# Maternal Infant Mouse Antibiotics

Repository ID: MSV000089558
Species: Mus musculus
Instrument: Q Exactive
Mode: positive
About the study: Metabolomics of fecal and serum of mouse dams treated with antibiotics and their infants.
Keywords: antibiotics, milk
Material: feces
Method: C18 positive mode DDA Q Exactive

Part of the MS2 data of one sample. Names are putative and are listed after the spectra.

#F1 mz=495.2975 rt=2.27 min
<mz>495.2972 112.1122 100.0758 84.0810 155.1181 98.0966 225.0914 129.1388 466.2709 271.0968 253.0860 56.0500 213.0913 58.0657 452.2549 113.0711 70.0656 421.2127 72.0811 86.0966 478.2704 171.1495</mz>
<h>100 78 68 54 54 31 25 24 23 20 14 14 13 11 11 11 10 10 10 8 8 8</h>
<label>"C28H39N4O4+ precursor" "C7H14N+" "C5H10NO+" "C5H10N+" "C8H15N2O+" "C6H12N+" "C15H13O2+" "C7H17N2+" "C27H36N3O4+ loss of CH3N" "C16H15O4+" "C16H13O3+" "C3H6N+" "C14H13O2+" "C3H8N+" "C26H34N3O4+ loss of C2H5N" "C5H9N2O+" "C4H8N+" "C25H29N2O4+ loss of C3H10N2" "C4H10N+" "C5H12N+" "C28H36N3O4+ loss of NH3" "C9H19N2O+"</label>
#F2 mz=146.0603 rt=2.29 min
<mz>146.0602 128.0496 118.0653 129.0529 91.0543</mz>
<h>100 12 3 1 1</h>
<label>"C9H8NO+ precursor" "C9H6N+ loss of H2O" "C8H8N+ loss of CO" "" "C7H7+ loss of C2HNO"</label>
#F3 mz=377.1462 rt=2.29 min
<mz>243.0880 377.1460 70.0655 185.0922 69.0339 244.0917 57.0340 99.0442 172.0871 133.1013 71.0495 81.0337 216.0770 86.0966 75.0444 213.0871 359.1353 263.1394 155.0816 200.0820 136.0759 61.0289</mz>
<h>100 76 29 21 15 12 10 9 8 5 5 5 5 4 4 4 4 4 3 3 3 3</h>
<label>"C12H11N4O2+ loss of C5H10O4" "C17H21N4O6+ precursor" "" "" "C4H5O+" "" "C3H5O+" "C5H7O2+" "C10H10N3+" "" "C4H7O+" "C5H5O+" "C11H10N3O2+ loss of C6H11NO4" "" "C3H7O2+" "" "C17H19N4O5+ loss of H2O" "" "" "C11H10N3O+ loss of C6H11NO5" "" "C2H5O2+"</label>
#F4 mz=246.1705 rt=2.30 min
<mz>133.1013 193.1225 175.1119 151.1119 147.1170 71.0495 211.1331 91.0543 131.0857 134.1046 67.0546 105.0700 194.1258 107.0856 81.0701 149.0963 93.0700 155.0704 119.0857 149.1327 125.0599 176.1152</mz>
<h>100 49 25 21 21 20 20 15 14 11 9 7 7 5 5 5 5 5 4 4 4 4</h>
<label>"" "C12H17O2+ loss of 2 H2O + NH3" "C12H15O+ loss of H9NO3" "C10H15O+ loss of C2H9NO3" "C11H15+ loss of CH9NO4" "C4H7O+ loss of C8H17NO3" "C12H19O3+ loss of H2O + NH3" "C7H7+ loss of C5H17NO4" "C10H11+ loss of C2H13NO4" "" "C5H7+ loss of C7H17NO4" "C8H9+ loss of C4H15NO4" "" "C8H11+ loss of C4H13NO4" "C6H9+ loss of C6H15NO4" "C10H13O+ loss of C2H11NO3" "C7H9+ loss of C5H15NO4" "" "C9H11+ loss of C3H13NO4" "" "" ""</label>
#F5 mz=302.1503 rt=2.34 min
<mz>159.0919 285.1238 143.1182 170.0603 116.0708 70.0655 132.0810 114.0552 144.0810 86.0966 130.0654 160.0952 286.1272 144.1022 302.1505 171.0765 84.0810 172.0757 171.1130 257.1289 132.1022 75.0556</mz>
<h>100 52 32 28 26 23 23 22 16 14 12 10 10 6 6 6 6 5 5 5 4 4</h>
<label>"C10H11N2+ loss of C6H9NO3" "C16H17N2O3+ loss of NH3" "" "C11H8NO+ loss of C5H12N2O2" "" "" "C9H10N+ loss of C7H10N2O3" "" "C10H10N+ loss of C6H10N2O3" "" "" "" "" "" "C16H20N3O3+ precursor" "" "" "" "" "C15H17N2O2+ loss of CH3NO" "" ""</label>
#F6 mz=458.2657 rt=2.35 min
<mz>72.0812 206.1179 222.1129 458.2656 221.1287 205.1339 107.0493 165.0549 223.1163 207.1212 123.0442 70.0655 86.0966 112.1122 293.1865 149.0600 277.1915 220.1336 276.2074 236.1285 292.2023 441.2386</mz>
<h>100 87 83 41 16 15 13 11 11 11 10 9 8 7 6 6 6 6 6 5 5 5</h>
<label>"C4H10N+" "C12H16NO2+" "C12H16NO3+" "C25H36N3O5+ precursor" "C12H17N2O2+" "C12H17N2O+" "C7H7O+" "C9H9O3+" "" "" "C7H7O2+" "C4H8N+" "C5H12N+" "C7H14N+" "C16H25N2O3+ loss of C9H11NO2" "C9H9O2+" "C16H25N2O2+ loss of C9H11NO3" "C13H18NO2+" "C16H26N3O+ loss of C9H10O4" "C13H18NO3+" "C16H26N3O2+ loss of C9H10O3" "C25H33N2O5+ loss of NH3"</label>
#F7 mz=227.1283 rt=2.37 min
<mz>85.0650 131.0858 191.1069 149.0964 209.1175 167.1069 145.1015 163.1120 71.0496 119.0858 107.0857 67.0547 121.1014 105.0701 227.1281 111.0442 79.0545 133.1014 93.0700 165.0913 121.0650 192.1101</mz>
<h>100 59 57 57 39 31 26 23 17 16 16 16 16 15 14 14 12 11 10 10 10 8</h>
<label>"C5H9O+ loss of C7H10O3" "C10H11+ loss of C2H8O4" "C12H15O2+ loss of 2 H2O" "C10H13O+ loss of C2H6O3" "C12H17O3+ loss of H2O" "C10H15O2+ loss of C2H4O2" "C11H13+ loss of CH6O4" "C11H15O+ loss of CH2O2 + H2O" "C4H7O+ loss of C8H12O3" "C9H11+ loss of C3H8O4" "" "C5H7+ loss of C7H12O4" "" "C8H9+ loss of C4H10O4" "C12H19O4+ precursor" "C6H7O2+ loss of C6H12O2" "C6H7+ loss of C6H12O4" "" "C7H9+ loss of C5H10O4" "C10H13O2+ loss of C2H6O2" "" ""</label>
#F8 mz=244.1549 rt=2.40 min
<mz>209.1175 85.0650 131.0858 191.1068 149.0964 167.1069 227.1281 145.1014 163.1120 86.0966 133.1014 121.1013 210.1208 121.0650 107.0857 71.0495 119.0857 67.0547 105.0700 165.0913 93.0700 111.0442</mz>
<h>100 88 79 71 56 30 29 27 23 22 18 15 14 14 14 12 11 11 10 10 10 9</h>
<label>"C12H17O3+ loss of H2O + NH3" "C5H9O+ loss of C7H13NO3" "C10H11+ loss of C2H11NO4" "C12H15O2+ loss of 2 H2O + NH3" "C10H13O+ loss of C2H9NO3" "C10H15O2+ loss of C2H7NO2" "C12H19O4+ loss of NH3" "C11H13+ loss of CH9NO4" "C11H15O+ loss of CH7NO3" "" "" "" "" "C8H9O+ loss of C4H13NO3" "C8H11+ loss of C4H11NO4" "C4H7O+ loss of C8H15NO3" "C9H11+ loss of C3H11NO4" "C5H7+ loss of C7H15NO4" "C8H9+ loss of C4H13NO4" "C10H13O2+ loss of C2H9NO2" "C7H9+ loss of C5H13NO4" "C6H7O2+ loss of C6H15NO2"</label>
#F9 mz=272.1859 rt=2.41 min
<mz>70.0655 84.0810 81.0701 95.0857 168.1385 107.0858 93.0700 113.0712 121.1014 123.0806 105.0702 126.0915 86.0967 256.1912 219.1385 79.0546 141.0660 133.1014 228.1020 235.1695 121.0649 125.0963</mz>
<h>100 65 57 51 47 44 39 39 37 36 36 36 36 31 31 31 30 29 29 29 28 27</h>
<label>"" "" "C6H9+ loss of C8H17NO4" "C7H11+ loss of C7H15NO4" "C10H18NO+ loss of C4H8O3" "C8H11+ loss of C6H15NO4" "C7H9+ loss of C7H17NO4" "" "" "C8H11O+ loss of C6H15NO3" "C8H9+ loss of C6H17NO4" "" "" "" "C14H19O2+ loss of 2 H2O + NH3" "C6H7+ loss of C8H19NO4" "" "" "" "" "C8H9O+ loss of C6H17NO3" "C8H13O+ loss of C6H13NO3"</label>
#F10 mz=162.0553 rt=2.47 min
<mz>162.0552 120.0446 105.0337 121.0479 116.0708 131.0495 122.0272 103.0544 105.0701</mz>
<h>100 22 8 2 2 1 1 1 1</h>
<label>"C9H8NO2+ precursor" "C7H6NO+ loss of C2H2O" "C7H5O+ loss of C2H3NO" "" "" "" "" "" ""</label>
#F11 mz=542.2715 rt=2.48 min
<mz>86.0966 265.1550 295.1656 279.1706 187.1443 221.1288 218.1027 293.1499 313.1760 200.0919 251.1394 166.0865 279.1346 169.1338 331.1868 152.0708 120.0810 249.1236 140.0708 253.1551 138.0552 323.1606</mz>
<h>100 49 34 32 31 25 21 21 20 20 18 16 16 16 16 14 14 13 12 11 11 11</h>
<label>"C5H12N+" "C14H21N2O3+" "C15H23N2O4+" "C15H23N2O3+" "C9H19N2O2+" "C12H17N2O2+" "C9H16NO5+" "C15H21N2O4+" "C15H25N2O5+" "C9H14NO4+" "C13H19N2O3+" "C9H12NO2+" "C14H19N2O4+" "C9H17N2O+" "C15H27N2O6+" "C8H10NO2+" "C8H10N+" "C13H17N2O3+" "C7H10NO2+" "C13H21N2O3+" "C7H8NO2+" "C16H23N2O5+"</label>
#F12 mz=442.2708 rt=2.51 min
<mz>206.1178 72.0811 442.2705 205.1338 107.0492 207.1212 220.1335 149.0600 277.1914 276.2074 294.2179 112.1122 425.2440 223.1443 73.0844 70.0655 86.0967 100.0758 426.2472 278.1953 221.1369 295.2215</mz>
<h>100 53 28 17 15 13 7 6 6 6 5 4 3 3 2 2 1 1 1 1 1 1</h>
<label>"C12H16NO2+" "C4H10N+" "C25H36N3O4+ precursor" "C12H17N2O+" "C7H7O+" "" "C13H18NO2+" "C9H9O2+" "C16H25N2O2+ loss of C9H11NO2" "C16H26N3O+ loss of C9H10O3" "C16H28N3O2+ loss of C9H8O2" "C7H14N+" "" "" "" "" "" "" "" "" "" ""</label>
#F13 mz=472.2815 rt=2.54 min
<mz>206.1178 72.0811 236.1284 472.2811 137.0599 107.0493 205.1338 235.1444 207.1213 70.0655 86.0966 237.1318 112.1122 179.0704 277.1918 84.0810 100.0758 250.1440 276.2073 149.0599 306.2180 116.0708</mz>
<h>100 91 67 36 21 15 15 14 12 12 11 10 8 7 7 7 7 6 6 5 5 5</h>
<label>"C12H16NO2+" "C4H10N+" "C13H18NO3+" "C26H38N3O5+ precursor" "C8H9O2+" "C7H7O+" "C12H17N2O+" "C13H19N2O2+" "" "C4H8N+" "C5H12N+" "" "C7H14N+" "C10H11O3+" "C16H25N2O2+ loss of C10H13NO3" "C5H10N+" "C5H10NO+" "C14H20NO3+" "C16H26N3O+ loss of C10H12O4" "C9H9O2+" "C17H28N3O2+ loss of C9H10O3" "C5H10NO2+"</label>
#F14 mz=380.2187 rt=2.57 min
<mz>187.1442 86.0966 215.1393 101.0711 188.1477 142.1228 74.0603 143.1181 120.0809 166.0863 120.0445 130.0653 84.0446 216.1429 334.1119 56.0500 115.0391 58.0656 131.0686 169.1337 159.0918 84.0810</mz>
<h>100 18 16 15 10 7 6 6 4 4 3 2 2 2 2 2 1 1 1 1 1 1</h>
<label>"C9H19N2O2+ loss of C10H11NO3" "C5H12N+" "C10H19N2O3+ loss of C9H11NO2" "C4H9N2O+" "" "C8H16NO+" "C3H8NO+" "C7H15N2O+" "C8H10N+" "" "" "" "" "" "" "" "" "" "" "" "" ""</label>
#F15 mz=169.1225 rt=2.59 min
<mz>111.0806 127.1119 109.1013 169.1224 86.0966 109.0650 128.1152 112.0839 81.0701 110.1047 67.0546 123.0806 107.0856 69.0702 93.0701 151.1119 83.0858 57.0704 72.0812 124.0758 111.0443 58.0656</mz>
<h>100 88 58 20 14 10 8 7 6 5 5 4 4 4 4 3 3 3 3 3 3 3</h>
<label>"C7H11O+ loss of C3H6O" "C8H15O+ loss of C2H2O" "C8H13+ loss of C2H4O2" "C10H17O2+ precursor" "" "C7H9O+ loss of C3H8O" "" "" "C6H9+ loss of C4H8O2" "" "C5H7+ loss of C5H10O2" "C8H11O+ loss of C2H6O" "C8H11+ loss of C2H6O2" "" "" "" "" "" "" "" "" ""</label>
#F16 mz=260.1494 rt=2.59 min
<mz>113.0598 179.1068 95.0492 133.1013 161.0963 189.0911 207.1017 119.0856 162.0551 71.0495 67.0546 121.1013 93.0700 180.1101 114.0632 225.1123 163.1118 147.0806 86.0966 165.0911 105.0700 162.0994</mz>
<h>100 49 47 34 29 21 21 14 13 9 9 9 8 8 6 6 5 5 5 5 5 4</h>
<label>"C6H9O2+ loss of C6H13NO3" "C11H15O2+ loss of CH7NO3" "C6H7O+ loss of C6H15NO4" "" "C11H13O+ loss of CH9NO4" "C12H13O2+ loss of H9NO3" "C12H15O3+ loss of 2 H2O + NH3" "C9H11+ loss of C3H11NO5" "C9H8NO2+ loss of C3H14O3" "C4H7O+ loss of C8H15NO4" "C5H7+ loss of C7H15NO5" "" "C7H9+ loss of C5H13NO5" "" "" "C12H17O4+ loss of H2O + NH3" "C11H15O+ loss of CH7NO4" "C10H11O+ loss of C2H11NO4" "" "C10H13O2+ loss of C2H9NO3" "C8H9+ loss of C4H13NO5" ""</label>
#F17 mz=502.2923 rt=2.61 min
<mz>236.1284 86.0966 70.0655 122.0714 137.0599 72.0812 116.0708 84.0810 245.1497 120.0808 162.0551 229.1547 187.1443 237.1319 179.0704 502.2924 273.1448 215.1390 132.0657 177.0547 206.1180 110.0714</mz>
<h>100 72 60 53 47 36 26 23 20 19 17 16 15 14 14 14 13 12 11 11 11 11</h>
<label>"C13H18NO3+" "C5H12N+" "C4H8N+" "C6H8N3+" "C8H9O2+" "C4H10N+" "C5H10NO2+" "C5H10N+" "C11H21N2O4+" "C8H10N+" "C9H8NO2+" "C11H21N2O3+" "C9H19N2O2+" "" "C10H11O3+" "C27H40N3O6+ precursor" "C12H21N2O5+" "C10H19N2O3+" "C5H10NO3+" "C10H9O3+" "C12H16NO2+" "C5H8N3+"</label>
#F18 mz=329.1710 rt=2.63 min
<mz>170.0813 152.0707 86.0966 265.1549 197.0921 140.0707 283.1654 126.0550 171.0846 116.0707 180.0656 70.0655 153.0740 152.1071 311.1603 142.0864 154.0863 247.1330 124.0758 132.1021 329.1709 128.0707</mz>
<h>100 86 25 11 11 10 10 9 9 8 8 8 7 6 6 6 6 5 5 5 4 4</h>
<label>"C8H12NO3+ loss of C7H13NO3" "C8H10NO2+ loss of C7H15NO4" "C5H12N+" "C14H21N2O3+ loss of CH2O2 + H2O" "C9H13N2O3+ loss of C6H12O3" "C7H10NO2+ loss of C8H15NO4" "C14H23N2O4+ loss of CH2O2" "C6H8NO2+" "" "C5H10NO2+" "C9H10NO3+ loss of C6H15NO3" "C4H8N+" "" "C9H14NO+ loss of C6H11NO5" "C15H23N2O5+ loss of H2O" "C7H12NO2+ loss of C8H13NO4" "C8H12NO2+ loss of C7H13NO4" "" "C7H10NO+" "C6H14NO2+ loss of C9H11NO4" "C15H25N2O6+ precursor" ""</label>
#F19 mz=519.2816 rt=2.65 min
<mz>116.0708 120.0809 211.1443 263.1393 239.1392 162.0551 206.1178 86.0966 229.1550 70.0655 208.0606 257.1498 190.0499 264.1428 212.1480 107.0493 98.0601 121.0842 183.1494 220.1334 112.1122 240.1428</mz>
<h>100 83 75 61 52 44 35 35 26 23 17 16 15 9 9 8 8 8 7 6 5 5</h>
<label>"C5H10NO2+" "C8H10N+" "C11H19N2O2+" "C14H19N2O3+" "C12H19N2O3+" "C9H8NO2+" "C12H16NO2+" "C5H12N+" "C11H21N2O3+" "C4H8N+" "C10H10NO4+" "C12H21N2O4+" "C10H8NO3+" "" "" "C7H7O+" "C5H8NO+" "" "C10H19N2O+" "C13H18NO2+" "C7H14N+" ""</label>
#F20 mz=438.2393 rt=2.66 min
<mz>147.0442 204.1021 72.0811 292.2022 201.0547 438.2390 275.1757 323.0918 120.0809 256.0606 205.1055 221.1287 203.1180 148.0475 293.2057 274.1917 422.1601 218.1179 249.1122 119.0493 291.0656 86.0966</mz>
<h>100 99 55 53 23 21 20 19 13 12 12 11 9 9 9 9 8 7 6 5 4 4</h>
<label>"C9H7O2+" "C12H14NO2+" "C4H10N+" "C16H26N3O2+ loss of C9H6O2" "" "C25H32N3O4+ precursor" "C16H23N2O2+ loss of C9H9NO2" "" "" "" "" "C12H17N2O2+" "C12H15N2O+" "" "" "C16H24N3O+ loss of C9H8O3" "" "" "" "C8H7O+" "" ""</label>
#F21 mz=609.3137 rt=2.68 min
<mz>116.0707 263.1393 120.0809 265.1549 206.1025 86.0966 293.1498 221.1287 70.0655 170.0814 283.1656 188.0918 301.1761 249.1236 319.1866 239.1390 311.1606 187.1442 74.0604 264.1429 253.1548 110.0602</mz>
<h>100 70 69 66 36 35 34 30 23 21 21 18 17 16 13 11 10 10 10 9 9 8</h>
<label>"C5H10NO2+" "C14H19N2O3+" "C8H10N+" "C14H21N2O3+" "C8H16NO5+" "C5H12N+" "C15H21N2O4+" "C12H17N2O2+" "C4H8N+" "C8H12NO3+" "C14H23N2O4+" "C8H14NO4+" "C14H25N2O5+" "C13H17N2O3+" "C14H27N2O6+" "C12H19N2O3+" "C15H23N2O5+" "C9H19N2O2+" "C3H8NO+" "" "C13H21N2O3+" "C6H8NO+"</label>
#F22 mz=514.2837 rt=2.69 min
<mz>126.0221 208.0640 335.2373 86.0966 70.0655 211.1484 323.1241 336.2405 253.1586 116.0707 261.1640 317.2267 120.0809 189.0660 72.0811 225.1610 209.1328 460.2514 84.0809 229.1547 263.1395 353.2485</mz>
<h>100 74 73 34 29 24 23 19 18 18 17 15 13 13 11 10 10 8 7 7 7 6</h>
<label>"C2H8NO3S+" "C7H14NO4S+" "C24H31O+ loss of C2H13NO6S" "C5H12N+" "C4H8N+" "C16H19+" "" "" "C18H21O+" "C5H10NO2+" "C20H21+" "C24H29+ loss of C2H15NO7S" "C8H10N+" "" "C4H10N+" "" "C16H17+" "C26H38NO4S+ loss of 3 H2O" "C5H10N+" "" "" "C24H33O2+ loss of C2H11NO5S"</label>
#F23 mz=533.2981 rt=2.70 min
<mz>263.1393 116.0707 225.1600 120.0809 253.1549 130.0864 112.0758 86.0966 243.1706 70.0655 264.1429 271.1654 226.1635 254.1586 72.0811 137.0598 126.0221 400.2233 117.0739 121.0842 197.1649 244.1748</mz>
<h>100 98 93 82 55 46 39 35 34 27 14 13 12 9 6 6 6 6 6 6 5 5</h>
<label>"C14H19N2O3+" "C5H10NO2+" "C12H21N2O2+" "C8H10N+" "C13H21N2O3+" "C6H12NO2+" "C6H10NO+" "C5H12N+" "C12H23N2O3+" "C4H8N+" "" "C13H23N2O4+" "" "" "C4H10N+" "C8H9O2+" "" "C22H30N3O4+ loss of C5H11NO3" "" "" "C11H21N2O+" ""</label>
#F24 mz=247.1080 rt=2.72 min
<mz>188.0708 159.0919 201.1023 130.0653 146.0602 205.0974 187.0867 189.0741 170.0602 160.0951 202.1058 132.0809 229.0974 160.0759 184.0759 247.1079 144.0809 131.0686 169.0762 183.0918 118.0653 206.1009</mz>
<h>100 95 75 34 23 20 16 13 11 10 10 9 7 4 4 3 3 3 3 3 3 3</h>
<label>"C11H10NO2+ loss of C2H5NO" "C10H11N2+ tryptophan immonium" "C12H13N2O+ loss of CH2O2" "C9H8N+ indolylmethyl (quinolinium)" "C9H8NO+ loss of C4H7NO2" "C11H13N2O2+ loss of C2H2O" "C11H11N2O+ loss of C2H4O2" "" "C11H8NO+ loss of C2H7NO2" "" "" "C9H10N+ loss of C4H5NO3" "C13H13N2O2+ loss of H2O" "C10H10NO+ loss of C3H5NO2" "C12H10NO+ loss of CH5NO2" "C13H15N2O3+ precursor" "C10H10N+ loss of C3H5NO3" "" "C11H9N2+ loss of C2H6O3" "C12H11N2+ loss of CH2O2 + H2O" "C8H8N+ loss of C5H7NO3" ""</label>
#F25 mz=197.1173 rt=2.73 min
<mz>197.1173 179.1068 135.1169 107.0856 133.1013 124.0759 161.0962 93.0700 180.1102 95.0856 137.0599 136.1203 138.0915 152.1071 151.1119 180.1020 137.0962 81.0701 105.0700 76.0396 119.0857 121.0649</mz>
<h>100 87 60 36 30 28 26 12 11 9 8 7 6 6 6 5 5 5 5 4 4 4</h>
<label>"C11H17O3+ precursor" "C11H15O2+ loss of H2O" "C10H15+ loss of CH2O3" "C8H11+ loss of C3H6O3" "" "" "C11H13O+ loss of 2 H2O" "C7H9+ loss of C4H8O3" "" "C7H11+ loss of C4H6O3" "C8H9O2+ loss of C3H8O" "" "" "" "C10H15O+ loss of CH2O2" "" "C9H13O+ loss of C2H4O2" "C6H9+ loss of C5H8O3" "C8H9+ loss of C3H8O3" "" "C9H11+ loss of C2H6O3" "C8H9O+ loss of C3H8O2"</label>

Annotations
F1 (495.2975): C28H39N4O4+; most likely C28H38N4O4 as [M+H]+. No structure assigned. Class: Macrolactams. Estimated probability 0.95.
Chance of each structure for C28H38N4O4 [M+H]+: O=C1CC2NCCCNCCCCN(CCCN1)C(=O)CCc1ccc(O)c(c1)Oc1ccc2cc1 (in silico) (17%) | O=C1CC2NCCCNCCCCN(CCCN1)C(=O)C(Cc1ccc(O)cc1)c1cc2ccc1O (in silico) (3%) | something else (80%)
F2 (146.0603): Ion formula C9H8NO+; adduct and structure open. Class: Isoquinolines and derivatives. Estimated probability 1.00.
F3 (377.1462): Level 3: C17H20N4O6 | [M+H]+ | Riboflavin or isomer | n1c2n(CC(O)C(O)C(O)CO)c3cc(C)c(C)cc3nc-2c(=O)[nH]c1=O. Belongs to Pteridines and derivatives.
F4 (246.1705): Ion formula C12H24NO4+; adduct and structure open.
F5 (302.1503): C16H19N3O3, [M+H]+: trp-pro or an isomer (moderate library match). NC(Cc1c[nH]c2ccccc12)C(=O)N1CCCC1C(=O)O. (Organic acids and derivatives / Carboxylic acids and derivatives)
F6 (458.2657): C25H36N3O5+; most likely C25H35N3O5 as [M+H]+. No structure assigned. Class: Phenols. Estimated probability 0.99.
Chance of each structure for C25H35N3O5 [M+H]+: NCCCCN(CCCNC(=O)CCc1ccc(O)cc1)C(=O)CCc1ccc(O)c(O)c1 (in silico) (10%) | NCCCCN(CCCNC(=O)CCc1ccc(O)c(O)c1)C(=O)CCc1ccc(O)cc1 (in silico) (6%) | something else (84%)
F7 (227.1283): Level 3: C12H18O4 | [M+H]+ | 12-hydroxyjasmonic acid or isomer | O=C(O)CC1CCC(=O)C1CC=CCCO. Belongs to Lipids and lipid-like molecules / Fatty Acyls. Possibly an in-source product of F8.
F8 (244.1549): Ion formula C12H22NO4+; adduct and structure open. Class: Fatty Acyls. Estimated probability 1.00.
F9 (272.1859): Ion formula C14H26NO4+; adduct and structure open. Estimated probability 0.99.
F10 (162.0553): Ion formula C9H8NO2+; adduct and structure open.
Chance of each structure: 2,4-Quinolinediol, Oc1cc(O)c2ccccc2n1 as [M+H]+ (6%) | 1-(4-isocyanatophenyl)ethanone, CC(=O)c1ccc(N=C=O)cc1 as [M+H]+ (4%) | N-Acetylanthranilic acid, CC(=O)Nc1ccccc1C(=O)O as [M+H-H2O]+ (3%) | something else (87%)
F11 (542.2715): C25H40N3O10+; most likely C25H39N3O10 as [M+H]+. No structure assigned. Class: Carboxylic acids and derivatives. Estimated probability 0.93.
Chance of each structure for C25H39N3O10 [M+H]+: CC(C)CC(NC(=O)C(NCC(=O)C(O)C(O)C(O)CO)C(C)O)C(=O)NC(Cc1ccccc1)C(=O)O (in silico) (16%) | CCC(C)C(NC(=O)C(NCC(=O)C(O)C(O)C(O)CO)C(C)O)C(=O)NC(Cc1ccccc1)C(=O)O (in silico) (3%) | something else (81%)
F12 (442.2708): C25H36N3O4+; most likely C25H35N3O4 as [M+H]+. No structure assigned. Class: Phenols.
Chance of each structure for C25H35N3O4 [M+H]+: NCCCCN(CCCNC(=O)CCc1ccc(O)cc1)C(=O)CCc1ccc(O)cc1 (in silico) (17%) | O=C(CCc1ccc(O)cc1)NCCCCNCCCNC(=O)CCc1ccc(O)cc1 (in silico) (3%) | something else (80%)
F13 (472.2815): C26H38N3O5+; most likely C26H37N3O5 as [M+H]+. No structure assigned. Class: Phenols.
Chance of each structure for C26H37N3O5 [M+H]+: COc1cc(CCC(=O)NCCCN(CCCCN)C(=O)CCc2ccc(O)cc2)ccc1O (in silico) (12%) | COc1cc(CCC(=O)N(CCCCN)CCCNC(=O)CCc2ccc(O)cc2)ccc1O (in silico) (5%) | something else (83%)
F14 (380.2187): C19H30N3O5+; most likely C19H29N3O5 as [M+H]+. No structure assigned. Class: Polypeptides. Estimated probability 1.00.
Chance of each structure for C19H29N3O5 [M+H]+: Thr-Ile-Phe, CCC(C)C(NC(=O)C(N)C(C)O)C(=O)NC(Cc1ccccc1)C(=O)O (44%) | Thr-Leu-Phe, CC(C)CC(NC(=O)C(N)C(C)O)C(=O)NC(Cc1ccccc1)C(=O)O (7%) | something else (49%)
F15 (169.1225): Formula only (level 4): ion C10H17O2+; adduct uncertain.
F16 (260.1494): C12H22NO5+; most likely C12H18O5 as [M+NH4]+. No structure assigned.
F17 (502.2923): C27H40N3O6+; most likely C27H39N3O6 as [M+H]+. No structure assigned. Class: Phenols.
Chance of each structure for C27H39N3O6 [M+H]+: COc1cc(CCC(=O)NCCCCNCCCNC(=O)CCc2ccc(O)c(OC)c2)ccc1O (in silico) (6%) | COc1cc(CCC(=O)NCCCN(CCCCN)C(=O)CCc2ccc(O)c(OC)c2)ccc1O (in silico) (5%) | something else (89%)
F18 (329.1710): C15H25N2O6+; most likely C15H24N2O6 as [M+H]+. No structure assigned. Class: Carboxylic acids and derivatives.
F19 (519.2816): C26H39N4O7+; most likely C26H38N4O7 as [M+H]+. No structure assigned. Class: Carboxylic acids and derivatives. Estimated probability 0.93.
F20 (438.2393): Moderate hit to Dicoumaroyl Spermidine, O=C(C=Cc1ccc(O)cc1)NCCCCNCCCNC(=O)C=Cc1ccc(O)cc1; C25H31N3O4 as [M+H]+. The formula is firmer than the structure. Compound class: Benzenoids / Benzene and substituted derivatives.
F21 (609.3137): C29H45N4O10+; most likely C29H44N4O10 as [M+H]+. No structure assigned. Class: Carboxylic acids and derivatives. Estimated probability 0.91.
F22 (514.2837): Ion formula C26H44NO7S+; adduct and structure open. Class: Steroids and steroid derivatives.
F23 (533.2981): C27H41N4O7+; most likely C27H40N4O7 as [M+H]+. No structure assigned. Estimated probability 0.94.
F24 (247.1080): [M+H]+ of N-Acetyltryptophan (C13H14N2O3); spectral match. CC(=O)NC(Cc1c[nH]c2ccccc12)C(=O)O. Belongs to Carboxylic acids and derivatives.
F25 (197.1173): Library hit: Loliolide; C11H16O3; [M+H]+; CC1(C)CC(O)CC2(C)OC(=O)C=C12. Compound class: Organoheterocyclic compounds / Benzofurans.
